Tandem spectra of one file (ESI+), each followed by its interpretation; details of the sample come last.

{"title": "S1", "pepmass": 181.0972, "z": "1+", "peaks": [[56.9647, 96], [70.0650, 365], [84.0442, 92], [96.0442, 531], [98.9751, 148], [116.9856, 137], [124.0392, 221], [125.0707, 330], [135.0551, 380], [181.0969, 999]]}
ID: Fragment formulas: 135.0551 C7H7N2O+, 96.0442 C5H6NO+. The ion is C9H13N2O2+. RT 1131 s.

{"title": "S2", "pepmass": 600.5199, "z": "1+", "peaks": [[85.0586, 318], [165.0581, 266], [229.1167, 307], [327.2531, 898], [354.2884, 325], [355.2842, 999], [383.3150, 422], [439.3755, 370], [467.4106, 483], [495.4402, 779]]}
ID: The ion is C35H70NO6+. RT 1143 s.

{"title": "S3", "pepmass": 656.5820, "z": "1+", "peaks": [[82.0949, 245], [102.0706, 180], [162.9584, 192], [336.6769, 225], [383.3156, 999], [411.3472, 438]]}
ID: Fragment formulas: 411.3472 C25H47O4+, 383.3156 C23H43O4+. Ion C39H78NO6+, likely [M+NH4]+ of C39H74O6; structure open. Class: Glycerolipids. RT 1150 s.

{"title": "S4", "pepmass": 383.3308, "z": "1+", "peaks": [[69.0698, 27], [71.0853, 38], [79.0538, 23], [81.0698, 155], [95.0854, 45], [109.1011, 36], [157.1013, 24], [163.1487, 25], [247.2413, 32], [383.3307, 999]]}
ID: Assigned ions: 109.1011 C8H13+, 95.0854 C7H11+, 81.0698 C6H9+, 71.0853 C5H11+. The ion is C27H43O+. Class: Steroids and steroid derivatives. RT 1178 s.

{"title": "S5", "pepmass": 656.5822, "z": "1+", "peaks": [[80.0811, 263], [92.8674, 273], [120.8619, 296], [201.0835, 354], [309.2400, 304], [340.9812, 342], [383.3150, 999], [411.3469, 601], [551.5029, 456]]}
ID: Ion C39H78NO6+, likely [M+NH4]+ of C39H74O6; structure open. Class: Glycerolipids. RT 1185 s.

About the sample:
Sample origin: Bifidobacterium longum
Mass spectrometer: Orbitrap Fusion Lumos
Preparation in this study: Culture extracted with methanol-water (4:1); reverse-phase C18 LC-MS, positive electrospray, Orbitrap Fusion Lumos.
Run details: time: 8 hours; method: C18 reverse phase, positive ESI, Orbitrap Fusion Lumos; material: culture; treatment: GR-7 (bile salt hydrolase inhibitor) with cholic acid and deoxycholic acid; extract: methanol-water (4:1)
Dataset: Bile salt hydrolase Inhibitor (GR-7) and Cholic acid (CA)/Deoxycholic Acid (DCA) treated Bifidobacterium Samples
Tags: Bifidobacterium, Bile Acids, GR-7
